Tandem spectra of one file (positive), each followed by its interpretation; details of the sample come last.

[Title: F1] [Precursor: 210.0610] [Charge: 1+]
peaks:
113.9667	8
129.0202	17
139.0063	5
147.0297	50 = C5H7O5+
147.0640	7
148.0358	5
149.0526	10
152.9940	4
154.0066	6
156.0736	5
157.0133	29 = C6H5O5+
158.9978	7
165.0321	5
165.0759	12
166.0038	8
166.0446	7
175.0236	100 = C6H7O6+
175.9971	5
176.0210	7
176.0391	9
177.0211	6
179.9961	7
189.0103	10
190.9876	5
191.0288	5
191.9400	6
193.0345	66 = C6H9O7+
193.0663	19
195.0581	8
195.1256	5
200.0028	7
205.0072	5
207.8955	5
210.0602	32 = C6H12NO7+ precursor
Interpretation: Composition C6H12NO7+; not identified further. Estimated probability 0.98. Retention 0.3 min.
Structure candidates for C6H8O7 [M+NH4]+, most likely first: Citric acid, O=C(O)CC(O)(CC(=O)O)C(=O)O: 0.26; other: 0.74

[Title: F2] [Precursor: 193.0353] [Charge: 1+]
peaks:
81.9996	10
111.0078	14 = C5H3O3+
121.8522	7
129.0184	100 = C5H5O4+
129.0553	10
130.0217	13
139.0031	56
139.0354	10
140.0026	8
146.9297	15
147.0300	53 = C5H7O5+
157.0144	55 = C6H5O5+
158.0219	39
162.2099	11
169.9573	8
171.0421	8
174.0387	28
175.0223	37 = C6H7O6+
175.9574	5
177.0597	16
193.0351	16 = C6H9O7+ precursor
Interpretation: [M+H]+ of C6H8O7. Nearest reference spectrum Citric acid, OC(CC(=O)O)(CC(=O)O)C(=O)O; the fit is partial, so an isomer is as likely. Class: Organic acids and derivatives > Carboxylic acids and derivatives. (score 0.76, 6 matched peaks) Co-elutes with F1, which gives this ion as a fragment: possibly formed in the source. Retention 0.4 min.

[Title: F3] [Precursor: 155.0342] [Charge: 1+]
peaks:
84.0810	8
105.0009	7
110.9752	8
113.9652	9
126.0018	7
126.0851	5
129.0687	6
137.0244	100 = C7H5O3+
138.0312	12
141.0313	10
155.0343	60 = C7H7O4+ precursor
Interpretation: C7H7O4+; most likely C7H6O4 as [M+H]+. No structure assigned. Estimated probability 0.98. Retention 1.0 min.
Structure candidates for C7H6O4 [M+H]+, most likely first: 2,5-dihydroxybenzoic acid, O=C(O)c1cc(O)ccc1O: 0.35; other: 0.65

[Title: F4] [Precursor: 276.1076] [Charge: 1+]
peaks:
84.0825	7
102.0883	21
103.0925	6
105.0334	9 = C7H5O+
112.0759	8 = C6H10NO+
143.0800	5
144.1019	100 = C7H14NO2+
145.1040	24
148.0965	17 = C6H14NO3+
149.0587	4 = C9H9O2+
157.0533	5
167.0713	5 = C9H11O3+
172.0990	9
177.0508	6
190.1075	40 = C8H16NO4+
191.1096	7
220.0699	6
220.9836	5
231.9990	4
234.0911	9
240.0810	6
258.0693	6
258.0992	24 = C11H16NO6+
266.9994	7
276.1095	33 = C11H18NO7+ precursor
Interpretation: C11H18NO7+; most likely C11H17NO7 as [M+H]+. No structure assigned. Likely class: Carboxylic acids and derivatives. Estimated probability 0.94. Retention 1.3 min.

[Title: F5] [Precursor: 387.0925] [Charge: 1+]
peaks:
145.0288	31 = C9H5O2+
146.0348	6
177.0552	100 = C10H9O3+
178.0581	11
Interpretation: C16H19O11+; most likely C16H18O11 as [M+H]+. No structure assigned. Estimated probability 0.96. Retention 1.4 min.
Structure candidates for C16H18O11 [M+H]+, most likely first: O-Feruloylgalactaric acid, COc1cc(C=CC(=O)OC(C(=O)O)C(O)C(O)C(O)C(=O)O)ccc1O: 0.30; other: 0.70

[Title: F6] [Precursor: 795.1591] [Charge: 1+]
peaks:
177.0540	38 = C10H9O3+
178.0577	8
199.0354	12 = C10H8NaO3+
233.0254	18 = C6H10NaO8+
408.9599	5 = C4H9O22+
409.0746	100
410.0800	24
795.1651	7 = C32H36NaO22+ precursor
Interpretation: Composition C32H36NaO22+; not identified further. Estimated probability 0.97. Retention 1.5 min.

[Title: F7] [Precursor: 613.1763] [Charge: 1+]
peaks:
123.0484	6
125.0581	9
141.0931	6
151.0392	100 = C8H7O3+
153.0486	5
177.0132	10
193.0498	24 = C10H9O4+
195.0303	42 = C9H7O5+
207.0613	8
209.0823	6 = C11H13O4+
217.0508	7 = C12H9O4+
219.0338	17 = C4H11O10+
249.0476	12
253.0677	8
261.0438	10 = C6H13O11+
262.2385	7
273.0349	10
279.0496	19 = C13H11O7+
297.0586	20 = C13H13O8+
313.0837	13 = C21H13O3+
325.0734	12 = C11H17O11+
343.0824	33 = C18H15O7+
361.0954	19 = C11H21O13+
385.0878	6 = C20H17O8+
387.1175	6
445.1112	11 = C22H21O10+
446.1191	8
455.1421	6 = C17H27O14+
463.1202	96 = C22H23O11+
464.1238	20
465.1188	6 = C25H21O9+
475.1166	6
481.1360	67 = C22H25O12+
482.1304	9
577.1523	7 = C27H29O14+
595.1682	6 = C27H31O15+
Interpretation: C27H33O16+; most likely C27H32O16 as [M+H]+. No structure assigned. Estimated probability 0.95. Retention 1.9 min.

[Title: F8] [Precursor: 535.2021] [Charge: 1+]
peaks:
119.0494	6 = C8H7O+
147.0435	8 = C9H7O2+
175.0378	29 = C10H7O3+
207.0657	100 = C11H11O4+
208.0709	7
351.1103	5 = C10H23O13+
369.1209	23 = C17H21O9+
Interpretation: C23H35O14+; most likely C23H34O14 as [M+H]+. No structure assigned. Estimated probability 0.96. Retention 2.0 min.
Structure candidates for C23H34O14 [M+H]+, most likely first: COc1cc(C=CC(=O)OCC2OC(OCC(O)C(O)C(O)C(C)O)C(O)C(O)C2O)cc(OC)c1O (in silico): 0.20; other: 0.80

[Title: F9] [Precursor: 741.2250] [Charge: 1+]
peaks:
271.0606	100 = C15H11O5+
272.0644	15
433.1161	38
434.1181	6
595.1688	17 = C27H31O15+
741.2237	29 = C33H41O19+ precursor
Interpretation: Composition C33H41O19+; not identified further. Likely class: Flavonoids. Estimated probability 1.00. Retention 2.0 min.
Structure candidates, most likely first: Pelargonidin 3-robinobioside-5-glucoside, CC1OC(OCC2OC(Oc3cc4c(OC5OC(CO)C(O)C(O)C5O)cc(O)cc4[o+]c3-c3ccc(O)cc3)C(O)C(O)C2O)C(O)C(O)C1O as [M]+: 0.15; CC1OC(OC2C(Oc3cc(O)c4c(=O)cc(-c5ccc(OC6OC(CO)C(O)C(O)C6O)cc5)oc4c3)OC(CO)C(O)C2O)C(O)C(O)C1O as [M+H]+: 0.06; CC1OC(OCC2OC(Oc3cc4c(O)cc(OC5OC(CO)C(O)C(O)C5O)cc4[o+]c3-c3ccc(O)cc3)C(O)C(O)C2O)C(O)C(O)C1O as [M]+: 0.03; other: 0.76

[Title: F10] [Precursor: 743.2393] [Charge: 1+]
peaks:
153.0180	13 = C7H5O4+
195.0290	9 = C9H7O5+
263.0534	4 = C13H11O6+
271.0585	13 = C15H11O5+
273.0747	100 = C15H13O5+
274.0788	25
313.0651	5
315.0868	6 = C17H15O6+
339.0891	8
419.1232	6
433.1080	6
435.1333	17 = C14H27O15+
581.1843	14 = C27H33O14+
582.1933	5
741.2270	7
Interpretation: C33H43O19+; most likely C33H42O19 as [M+H]+. No structure assigned. Likely class: Flavonoids. Estimated probability 0.96. Retention 2.0 min.

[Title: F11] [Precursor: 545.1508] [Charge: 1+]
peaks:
117.0340	4 = C8H5O+
119.0458	4
147.0435	7 = C9H7O2+
175.0394	32 = C10H7O3+
176.0396	7
177.0542	8 = C10H9O3+
186.9707	4 = C2H3O10+
206.8397	5
207.0654	100 = C11H11O4+
208.0756	4
246.9126	5
291.1157	6
318.1140	4
355.1199	5
357.0696	6
369.1146	12 = C17H21O9+
370.1148	9
370.1456	5
371.1897	4
395.4801	5
399.1815	7
413.1050	5 = C18H21O11+
451.4934	5
453.9518	5
454.9841	4
467.1203	5 = C21H23O12+
498.4962	7
507.5020	8
507.9920	7
510.0054	5
516.5072	8
530.2236	5
542.1593	16
542.2551	6
543.1511	10
543.2535	6
Interpretation: Composition C23H29O15+; not identified further. Estimated probability 0.90. Retention 2.1 min.

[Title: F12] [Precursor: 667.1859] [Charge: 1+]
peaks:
85.0294	9 = C4H5O2+
127.0391	10 = C6H7O3+
145.0481	7 = C6H9O4+
147.0652	6 = C6H11O4+
153.0181	35 = C7H5O4+
159.0280	4 = C6H7O5+
189.0383	4 = C7H9O6+
249.0589	5 = C9H13O8+
255.0884	5 = C12H15O6+
273.0758	100 = C15H13O5+
274.0803	21
315.1130	6
377.1086	4 = C15H21O11+
521.1292	15 = C24H25O13+
667.1880	5 = C30H35O17+ precursor
Interpretation: Composition C30H35O17+; not identified further. Likely class: Flavonoids. Estimated probability 1.00. Retention 2.5 min.

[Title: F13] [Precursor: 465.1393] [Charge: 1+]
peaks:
133.0629	5
145.0295	16 = C9H5O2+
163.1140	6
165.0187	5 = C8H5O4+
177.0543	100 = C10H9O3+
178.0570	16
271.0471	6 = C11H11O8+
296.0652	8
297.0656	6
298.0480	17
301.0691	7 = C16H13O6+
312.0622	11
313.0724	55 = C17H13O6+
314.0781	12
315.0792	7
321.0974	15 = C16H17O7+
324.0617	8
328.0615	13
338.0809	13
339.1074	18 = C16H19O8+
341.0557	6
343.0811	85 = C18H15O7+
344.0938	10
353.0995	21 = C20H17O6+
367.0804	40 = C20H15O7+
368.0872	11
379.0805	13 = C21H15O7+
381.0866	6
391.0739	8
397.0872	15
409.0900	24
411.0929	6
427.0951	24
428.1030	6
445.1138	40
463.1252	89
Interpretation: C22H25O11+; most likely C22H24O11 as [M+H]+. No structure assigned. Estimated probability 0.93. Retention 2.5 min.

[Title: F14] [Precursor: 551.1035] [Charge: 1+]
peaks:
133.9716	4
177.0549	13 = C10H9O3+
285.0793	5
303.0490	100 = C15H11O7+
304.0466	10
526.9915	8
551.1075	11 = C24H23O15+ precursor
Interpretation: Composition C24H23O15+; not identified further. Estimated probability 0.99. Retention 2.6 min.

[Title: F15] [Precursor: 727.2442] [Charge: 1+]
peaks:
85.0277	11 = C4H5O2+
129.0551	14 = C6H9O3+
147.0642	22 = C6H11O4+
153.0200	12
153.0551	6 = C8H9O3+
163.0604	5 = C6H11O5+
171.0298	5 = C7H7O5+
175.0408	5
195.0269	21 = C9H7O5+
203.0312	6
207.0633	10 = C11H11O4+
219.0257	5
239.0955	5
263.0458	4
263.0640	4
271.0612	6 = C15H11O5+
273.0753	100 = C15H13O5+
274.0774	23
275.1168	5
293.1288	7
294.1266	5
315.0909	13 = C10H19O11+
316.0917	4
339.0842	5 = C19H15O6+
365.1030	9 = C21H17O6+
383.1135	9 = C21H19O7+
401.1218	22 = C21H21O8+
402.1328	7
418.1273	4
419.1316	24 = C21H23O9+
420.1402	7
435.1335	15 = C14H27O15+
443.1324	7 = C23H23O9+
459.1335	4 = C16H27O15+
579.1784	6
Interpretation: C33H43O18+; most likely C33H42O18 as [M+H]+. No structure assigned. Likely class: Flavonoids. Estimated probability 0.96. Retention 2.7 min.
Structure candidates for C33H42O18 [M+H]+, most likely first: Naringin 6''-rhamnoside, CC1OC(OCC2OC(Oc3cc(O)c4c(c3)OC(c3ccc(O)cc3)CC4=O)C(OC3OC(C)C(O)C(O)C3O)C(O)C2O)C(O)C(O)C1O: 0.16; CC1OC(OC2C(OC3C(Oc4cc(O)c5c(c4)OC(c4ccc(O)cc4)CC5=O)OC(CO)C(O)C3O)OC(C)C(O)C2O)C(O)C(O)C1O (in silico): 0.04; other: 0.80

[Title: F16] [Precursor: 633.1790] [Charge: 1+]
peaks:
85.0280	2 = C4H5O2+
147.0629	2
153.0196	3
171.0273	2
177.0513	5 = C8H10NaO3+
177.0748	2 = C7H13O5+
178.0616	3
185.0406	3 = C6H10NaO5+
219.0950	3
237.0259	2 = C7H9O9+
251.0214	2
287.0740	2
301.0640	5
303.0873	10 = C16H15O6+
304.0618	2
304.0910	6
305.1000	5
325.0728	4
331.1006	11
332.1066	2
337.0565	3 = C15H13O9+
341.0397	2
359.0471	3 = C10H15O14+
367.1382	2
369.1057	2 = C13H21O12+
375.0194	2
377.0355	3
395.0639	3 = C17H15O11+
435.0993	2
451.0972	2 = C22H20NaO9+
483.1154	4 = C21H23O13+
487.1163	4 = C22H24NaO11+
630.1727	3
631.1602	10
631.2087	7
633.1806	100 = C28H34NaO15+ precursor
Interpretation: Neohesperidin, COc1ccc(C2CC(=O)c3c(O)cc(OC4OC(CO)C(O)C(O)C4OC4OC(C)C(O)C(O)C4O)cc3O2)cc1O or a close isomer (C28H34O15, [M+Na]+). Estimated probability 0.93. Retention 2.9 min.
Structure candidates for C28H34O15 [M+Na]+, most likely first: Neohesperidin, COc1ccc(C2CC(=O)c3c(O)cc(OC4OC(CO)C(O)C(O)C4OC4OC(C)C(O)C(O)C4O)cc3O2)cc1O: 0.46; Hesperidin, COc1ccc(C2CC(=O)c3c(O)cc(OC4OC(COC5OC(C)C(O)C(O)C5O)C(O)C(O)C4O)cc3O2)cc1O: 0.14; COc1ccc(C=CC(=O)c2c(O)cc(OC3OC(CO)C(O)C(O)C3OC3OC(C)C(O)C(O)C3O)cc2O)cc1O: 0.08; COc1cc(C2CC(=O)c3c(O)cc(OC4OC(CO)C(O)C(O)C4OC4OC(C)C(O)C(O)C4O)cc3O2)ccc1O: 0.08; COc1cc(O)cc(C2CC(=O)c3c(O)cc(OC4OC(CO)C(O)C(O)C4OC4OC(C)C(O)C(O)C4O)cc3O2)c1: 0.03; other: 0.21

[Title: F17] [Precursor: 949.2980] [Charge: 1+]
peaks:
175.0389	13 = C10H7O3+
207.0653	100 = C11H11O4+
208.0698	8
351.1097	6
369.1201	20 = C17H21O9+
641.1906	6
Interpretation: C44H53O23+; most likely C44H52O23 as [M+H]+. No structure assigned. Estimated probability 0.96. Retention 3.0 min.

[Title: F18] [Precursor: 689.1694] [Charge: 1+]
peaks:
85.0298	6 = C4H5O2+
127.0406	2
129.0548	5 = C6H9O3+
147.0654	5 = C6H11O4+
153.0179	4 = C7H5O4+
169.0473	3 = C6H10NaO4+
175.0023	2
271.0406	3
273.0792	4 = C8H17O10+
274.0796	4
295.0578	28
296.0592	6
297.0686	2
301.0680	2
313.0869	3
329.0281	3
331.0993	2
365.0560	5
373.1093	4
379.0580	3
389.0595	2 = C20H14NaO7+
417.1030	11
418.1036	2
471.1556	2
499.1199	3
521.1365	3 = C26H26NaO10+
525.1320	2 = C25H26NaO11+
543.1057	2 = C24H24NaO13+
603.1633	2 = C27H32NaO14+
613.1218	4
613.6353	2
637.1479	2
645.1731	5 = C29H34NaO15+
669.1880	2
679.1430	2
689.1695	100 = C30H34NaO17+ precursor
Interpretation: C30H34NaO17+; most likely C30H34O17 as [M+Na]+. No structure assigned. Likely class: Flavonoids. Estimated probability 0.96. Retention 3.1 min.
Structure candidates for C30H34O17 [M+Na]+, most likely first: 6''-O-Malonylnaringin, CC1OC(OC2C(Oc3cc(O)c4c(c3)OC(c3ccc(O)cc3)CC4=O)OC(COC(=O)CC(=O)O)C(O)C2O)C(O)C(O)C1O: 0.44; other: 0.56

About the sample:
Organism or sample type: Citrus sinensis
Acquired on: maXis 4G
Preparation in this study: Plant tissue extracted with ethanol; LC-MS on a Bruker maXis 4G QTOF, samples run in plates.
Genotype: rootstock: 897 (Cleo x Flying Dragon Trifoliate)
Health: Sick
Strain: Ruby Red
Material: Leaf
Hlb disease rating: 4
Study: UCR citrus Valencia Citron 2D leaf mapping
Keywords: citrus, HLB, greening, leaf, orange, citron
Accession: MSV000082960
